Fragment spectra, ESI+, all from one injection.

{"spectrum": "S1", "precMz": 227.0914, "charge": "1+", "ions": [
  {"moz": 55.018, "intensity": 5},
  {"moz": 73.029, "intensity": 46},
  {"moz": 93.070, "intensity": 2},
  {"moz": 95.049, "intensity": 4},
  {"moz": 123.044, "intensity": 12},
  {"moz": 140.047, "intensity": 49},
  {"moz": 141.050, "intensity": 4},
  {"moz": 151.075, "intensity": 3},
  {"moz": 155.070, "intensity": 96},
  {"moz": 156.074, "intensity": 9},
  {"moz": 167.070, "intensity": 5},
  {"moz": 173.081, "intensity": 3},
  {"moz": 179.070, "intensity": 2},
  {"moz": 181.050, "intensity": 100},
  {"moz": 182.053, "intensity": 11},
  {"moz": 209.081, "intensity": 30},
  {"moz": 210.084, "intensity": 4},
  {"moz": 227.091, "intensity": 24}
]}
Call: The ion is C11H15O5+. Likely class: Organooxygen compounds. (p = 1.00). Observed at 2.0 min.
Peaks: 227.091: precursor; 209.081: C11H13O4+; 181.050: C9H9O4+; 167.070: C9H11O3+; 155.070: C8H11O3+; 123.044: C7H7O2+; 73.029: C3H5O2+; 55.018: C3H3O+

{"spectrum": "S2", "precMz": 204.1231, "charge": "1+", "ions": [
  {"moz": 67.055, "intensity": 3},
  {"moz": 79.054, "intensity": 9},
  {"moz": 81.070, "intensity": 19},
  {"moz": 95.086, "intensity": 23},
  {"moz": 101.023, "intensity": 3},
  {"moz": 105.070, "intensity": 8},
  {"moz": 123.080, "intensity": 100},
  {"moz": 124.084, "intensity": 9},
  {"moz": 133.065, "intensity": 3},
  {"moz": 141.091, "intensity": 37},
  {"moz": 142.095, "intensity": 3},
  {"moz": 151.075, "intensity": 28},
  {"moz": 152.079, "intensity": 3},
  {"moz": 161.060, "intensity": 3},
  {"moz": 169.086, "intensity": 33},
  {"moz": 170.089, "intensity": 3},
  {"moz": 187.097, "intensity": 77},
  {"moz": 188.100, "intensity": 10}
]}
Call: The ion is C9H18NO4+. (p = 1.00). Observed at 2.0 min.
Peaks: 187.097: C9H15O4+; 169.086: C9H13O3+; 151.075: C9H11O2+; 141.091: C8H13O2+; 123.080: C8H11O+; 105.070: C8H9+; 95.086: C7H11+; 81.070: C6H9+; 79.054: C6H7+

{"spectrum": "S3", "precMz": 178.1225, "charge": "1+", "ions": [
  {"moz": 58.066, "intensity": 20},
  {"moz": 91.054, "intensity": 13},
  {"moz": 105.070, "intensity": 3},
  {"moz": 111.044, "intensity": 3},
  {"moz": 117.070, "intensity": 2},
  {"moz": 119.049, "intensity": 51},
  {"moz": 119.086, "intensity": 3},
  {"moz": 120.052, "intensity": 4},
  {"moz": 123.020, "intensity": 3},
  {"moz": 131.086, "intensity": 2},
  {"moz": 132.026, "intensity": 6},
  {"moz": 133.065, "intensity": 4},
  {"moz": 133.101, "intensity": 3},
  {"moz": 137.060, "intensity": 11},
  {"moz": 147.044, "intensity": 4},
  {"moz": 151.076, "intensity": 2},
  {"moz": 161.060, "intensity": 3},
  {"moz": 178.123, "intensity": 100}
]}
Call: The ion is C11H16NO+. (p = 1.00). Observed at 2.0 min.
Peaks: 178.123: precursor; 133.065: C9H9O+; 131.086: C10H11+; 119.086: C9H11+; 119.049: C8H7O+; 117.070: C9H9+; 105.070: C8H9+; 91.054: C7H7+; 58.066: C3H8N+
Ranked candidates for C11H16NO [M]+: (2-formylphenyl)methyl-trimethylazanium, C[N+](C)(C)Cc1ccccc1C=O 0.16; trimethyl(phenacyl)azanium, C[N+](C)(C)CC(=O)c1ccccc1 0.09; (3-formylphenyl)methyl-trimethylazanium, C[N+](C)(C)Cc1cccc(C=O)c1 0.06; not listed 0.69

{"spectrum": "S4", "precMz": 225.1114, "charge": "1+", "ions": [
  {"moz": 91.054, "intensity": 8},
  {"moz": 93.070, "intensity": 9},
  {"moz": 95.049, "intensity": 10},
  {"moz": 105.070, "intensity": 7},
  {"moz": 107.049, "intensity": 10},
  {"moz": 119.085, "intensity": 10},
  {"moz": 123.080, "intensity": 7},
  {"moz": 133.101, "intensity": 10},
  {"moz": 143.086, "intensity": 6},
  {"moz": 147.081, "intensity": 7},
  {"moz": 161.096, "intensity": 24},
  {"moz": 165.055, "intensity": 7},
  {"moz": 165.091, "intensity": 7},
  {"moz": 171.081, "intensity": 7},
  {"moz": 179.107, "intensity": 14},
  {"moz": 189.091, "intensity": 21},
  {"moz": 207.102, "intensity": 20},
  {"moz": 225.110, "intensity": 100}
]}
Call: The ion is C12H17O4+. (p = 1.00). Observed at 2.1 min.
Peaks: 225.110: precursor; 207.102: C12H15O3+; 189.091: C12H13O2+; 179.107: C11H15O2+; 171.081: C12H11O+; 165.091: C10H13O2+; 165.055: C9H9O3+; 161.096: C11H13O+; 147.081: C10H11O+; 143.086: C11H11+; 123.080: C8H11O+; 119.085: C9H11+; 107.049: C7H7O+; 105.070: C8H9+; 95.049: C6H7O+; 93.070: C7H9+; 91.054: C7H7+

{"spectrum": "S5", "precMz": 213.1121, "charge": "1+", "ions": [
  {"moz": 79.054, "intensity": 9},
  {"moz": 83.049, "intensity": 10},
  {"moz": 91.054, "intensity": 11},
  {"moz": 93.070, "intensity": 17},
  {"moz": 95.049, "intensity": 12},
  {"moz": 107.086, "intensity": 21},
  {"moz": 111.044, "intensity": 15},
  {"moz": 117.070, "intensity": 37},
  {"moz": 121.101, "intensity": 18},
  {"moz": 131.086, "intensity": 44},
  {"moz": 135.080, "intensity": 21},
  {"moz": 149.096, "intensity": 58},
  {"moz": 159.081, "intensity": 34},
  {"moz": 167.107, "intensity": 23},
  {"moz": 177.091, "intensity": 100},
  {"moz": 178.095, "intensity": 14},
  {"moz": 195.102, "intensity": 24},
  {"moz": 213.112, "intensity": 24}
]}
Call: The ion is C11H17O4+. (p = 1.00). Observed at 2.1 min.
Peaks: 213.112: precursor; 195.102: C11H15O3+; 177.091: C11H13O2+; 167.107: C10H15O2+; 159.081: C11H11O+; 149.096: C10H13O+; 135.080: C9H11O+; 131.086: C10H11+; 117.070: C9H9+; 111.044: C6H7O2+; 107.086: C8H11+; 95.049: C6H7O+; 93.070: C7H9+; 91.054: C7H7+; 83.049: C5H7O+; 79.054: C6H7+

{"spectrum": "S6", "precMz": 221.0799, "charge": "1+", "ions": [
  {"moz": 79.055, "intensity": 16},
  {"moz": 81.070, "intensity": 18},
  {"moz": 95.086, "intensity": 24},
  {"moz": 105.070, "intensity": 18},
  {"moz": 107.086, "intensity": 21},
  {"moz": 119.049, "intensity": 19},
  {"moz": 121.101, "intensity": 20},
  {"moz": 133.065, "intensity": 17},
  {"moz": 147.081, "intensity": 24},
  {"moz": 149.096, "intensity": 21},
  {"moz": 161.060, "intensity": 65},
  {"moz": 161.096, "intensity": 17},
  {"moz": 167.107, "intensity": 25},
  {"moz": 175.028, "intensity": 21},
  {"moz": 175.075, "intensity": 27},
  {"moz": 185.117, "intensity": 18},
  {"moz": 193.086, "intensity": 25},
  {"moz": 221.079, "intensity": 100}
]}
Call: The ion is C12H13O4+. (p = 0.99). Observed at 2.1 min.
Peaks: 221.079: precursor; 193.086: C11H13O3+; 175.075: C11H11O2+; 161.060: C10H9O2+; 149.096: C10H13O+; 147.081: C10H11O+; 133.065: C9H9O+; 119.049: C8H7O+; 107.086: C8H11+; 105.070: C8H9+; 81.070: C6H9+; 79.055: C6H7+

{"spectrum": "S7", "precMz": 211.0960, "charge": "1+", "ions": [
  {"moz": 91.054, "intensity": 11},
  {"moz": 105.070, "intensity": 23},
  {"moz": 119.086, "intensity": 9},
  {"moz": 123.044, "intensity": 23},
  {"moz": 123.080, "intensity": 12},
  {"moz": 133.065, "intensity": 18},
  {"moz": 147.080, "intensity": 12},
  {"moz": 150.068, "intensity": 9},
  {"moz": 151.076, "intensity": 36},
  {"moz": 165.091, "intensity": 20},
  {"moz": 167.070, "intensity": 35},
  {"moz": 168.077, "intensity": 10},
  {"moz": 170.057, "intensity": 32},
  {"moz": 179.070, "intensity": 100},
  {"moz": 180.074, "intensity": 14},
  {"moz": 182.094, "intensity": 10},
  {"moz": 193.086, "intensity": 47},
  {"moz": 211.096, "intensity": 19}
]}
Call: The ion is C11H15O4+. (p = 1.00). Observed at 2.2 min.
Peaks: 211.096: precursor; 193.086: C11H13O3+; 179.070: C10H11O3+; 167.070: C9H11O3+; 165.091: C10H13O2+; 151.076: C9H11O2+; 147.080: C10H11O+; 133.065: C9H9O+; 123.080: C8H11O+; 123.044: C7H7O2+; 119.086: C9H11+; 105.070: C8H9+; 91.054: C7H7+

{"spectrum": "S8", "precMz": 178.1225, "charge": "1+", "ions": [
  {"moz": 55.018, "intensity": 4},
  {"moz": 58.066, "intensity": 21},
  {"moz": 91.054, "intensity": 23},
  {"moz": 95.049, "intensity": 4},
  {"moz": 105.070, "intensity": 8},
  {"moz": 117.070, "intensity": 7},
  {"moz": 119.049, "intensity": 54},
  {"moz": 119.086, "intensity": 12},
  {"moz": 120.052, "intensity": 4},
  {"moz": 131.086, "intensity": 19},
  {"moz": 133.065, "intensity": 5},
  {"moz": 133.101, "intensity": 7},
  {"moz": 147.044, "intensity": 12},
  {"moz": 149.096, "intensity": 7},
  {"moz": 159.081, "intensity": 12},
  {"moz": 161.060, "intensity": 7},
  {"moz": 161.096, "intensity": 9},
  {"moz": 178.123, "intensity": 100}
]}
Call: The ion is C11H16NO+. (p = 1.00). Observed at 2.2 min.
Peaks: 178.123: precursor; 161.096: C11H13O+; 149.096: C10H13O+; 133.065: C9H9O+; 131.086: C10H11+; 119.086: C9H11+; 119.049: C8H7O+; 117.070: C9H9+; 105.070: C8H9+; 95.049: C6H7O+; 91.054: C7H7+; 58.066: C3H8N+; 55.018: C3H3O+
Ranked candidates for C11H16NO [M]+: (2-formylphenyl)methyl-trimethylazanium, C[N+](C)(C)Cc1ccccc1C=O 0.16; trimethyl(phenacyl)azanium, C[N+](C)(C)CC(=O)c1ccccc1 0.09; (3-formylphenyl)methyl-trimethylazanium, C[N+](C)(C)Cc1cccc(C=O)c1 0.06; not listed 0.69

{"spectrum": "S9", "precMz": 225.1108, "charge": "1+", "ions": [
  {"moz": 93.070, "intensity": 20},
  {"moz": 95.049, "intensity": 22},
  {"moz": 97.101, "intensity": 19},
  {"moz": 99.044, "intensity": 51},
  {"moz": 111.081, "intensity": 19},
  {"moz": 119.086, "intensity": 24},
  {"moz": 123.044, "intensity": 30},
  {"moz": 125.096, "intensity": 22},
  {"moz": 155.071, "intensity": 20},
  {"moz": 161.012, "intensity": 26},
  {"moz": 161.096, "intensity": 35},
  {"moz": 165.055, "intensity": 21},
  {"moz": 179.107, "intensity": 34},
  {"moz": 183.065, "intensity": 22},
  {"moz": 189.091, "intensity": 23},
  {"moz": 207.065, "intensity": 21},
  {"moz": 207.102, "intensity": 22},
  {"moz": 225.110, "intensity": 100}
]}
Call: The ion is C12H17O4+. (p = 0.99). Observed at 2.3 min.
Peaks: 225.110: precursor; 207.102: C12H15O3+; 189.091: C12H13O2+; 183.065: C9H11O4+; 179.107: C11H15O2+; 165.055: C9H9O3+; 161.096: C11H13O+; 155.071: C8H11O3+; 125.096: C8H13O+; 123.044: C7H7O2+; 119.086: C9H11+; 111.081: C7H11O+; 99.044: C5H7O2+; 97.101: C7H13+; 95.049: C6H7O+; 93.070: C7H9+

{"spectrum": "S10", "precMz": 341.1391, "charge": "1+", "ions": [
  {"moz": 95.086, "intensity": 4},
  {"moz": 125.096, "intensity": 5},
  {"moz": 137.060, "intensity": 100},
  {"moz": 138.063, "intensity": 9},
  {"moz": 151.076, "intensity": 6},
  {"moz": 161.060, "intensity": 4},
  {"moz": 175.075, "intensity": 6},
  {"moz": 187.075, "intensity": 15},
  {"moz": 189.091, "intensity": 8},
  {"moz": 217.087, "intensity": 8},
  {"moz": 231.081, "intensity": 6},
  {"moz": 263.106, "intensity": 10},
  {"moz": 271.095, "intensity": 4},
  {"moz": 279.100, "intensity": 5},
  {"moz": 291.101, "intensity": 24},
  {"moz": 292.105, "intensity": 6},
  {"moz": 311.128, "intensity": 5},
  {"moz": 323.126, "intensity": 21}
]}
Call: The ion is C20H21O5+. (p = 1.00). Observed at 2.4 min.
Peaks: 323.126: C20H19O4+; 311.128: C19H19O4+; 291.101: C19H15O3+; 279.100: C18H15O3+; 271.095: C16H15O4+; 263.106: C18H15O2+; 231.081: C17H11O+; 217.087: C13H13O3+; 189.091: C12H13O2+; 187.075: C12H11O2+; 175.075: C11H11O2+; 161.060: C10H9O2+; 151.076: C9H11O2+; 137.060: C8H9O2+; 125.096: C8H13O+; 95.086: C7H11+

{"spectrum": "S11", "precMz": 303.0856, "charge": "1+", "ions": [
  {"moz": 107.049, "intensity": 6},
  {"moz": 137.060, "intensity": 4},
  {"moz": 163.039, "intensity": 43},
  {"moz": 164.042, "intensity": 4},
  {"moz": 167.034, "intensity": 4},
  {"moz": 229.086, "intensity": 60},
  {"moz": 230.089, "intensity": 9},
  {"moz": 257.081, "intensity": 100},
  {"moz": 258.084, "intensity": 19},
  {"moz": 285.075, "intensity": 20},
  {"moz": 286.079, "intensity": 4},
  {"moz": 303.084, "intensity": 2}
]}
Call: Ion C16H15O6+, likely [M+H]+ of C16H14O6; structure open. (p = 1.00). Observed at 2.4 min.
Peaks: 303.084: precursor; 285.075: C16H13O5+; 257.081: C15H13O4+; 229.086: C14H13O3+; 163.039: C9H7O3+; 137.060: C8H9O2+; 107.049: C7H7O+

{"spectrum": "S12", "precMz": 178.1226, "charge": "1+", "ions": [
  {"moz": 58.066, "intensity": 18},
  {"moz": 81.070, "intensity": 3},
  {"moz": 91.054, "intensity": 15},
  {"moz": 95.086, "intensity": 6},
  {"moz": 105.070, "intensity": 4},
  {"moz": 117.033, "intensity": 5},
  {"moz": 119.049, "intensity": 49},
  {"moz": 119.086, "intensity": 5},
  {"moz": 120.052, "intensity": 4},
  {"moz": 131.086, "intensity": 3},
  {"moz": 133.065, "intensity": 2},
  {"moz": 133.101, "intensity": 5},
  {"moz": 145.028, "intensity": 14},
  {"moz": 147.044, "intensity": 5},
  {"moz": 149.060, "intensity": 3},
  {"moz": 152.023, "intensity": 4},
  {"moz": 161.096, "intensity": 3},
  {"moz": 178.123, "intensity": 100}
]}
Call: The ion is C11H16NO+. (p = 1.00). Observed at 2.4 min.
Peaks: 178.123: precursor; 161.096: C11H13O+; 133.065: C9H9O+; 131.086: C10H11+; 119.086: C9H11+; 119.049: C8H7O+; 105.070: C8H9+; 95.086: C7H11+; 91.054: C7H7+; 81.070: C6H9+; 58.066: C3H8N+
Ranked candidates for C11H16NO [M]+: (2-formylphenyl)methyl-trimethylazanium, C[N+](C)(C)Cc1ccccc1C=O 0.16; trimethyl(phenacyl)azanium, C[N+](C)(C)CC(=O)c1ccccc1 0.09; (3-formylphenyl)methyl-trimethylazanium, C[N+](C)(C)Cc1cccc(C=O)c1 0.06; not listed 0.69

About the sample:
Organism or sample type: Mus musculus
Mass spectrometer: Q Exactive
Study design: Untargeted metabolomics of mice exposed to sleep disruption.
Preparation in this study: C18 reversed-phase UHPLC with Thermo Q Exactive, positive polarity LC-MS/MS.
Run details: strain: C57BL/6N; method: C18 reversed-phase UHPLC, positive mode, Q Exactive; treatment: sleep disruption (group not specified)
Project: ONR MouseStudy
Repository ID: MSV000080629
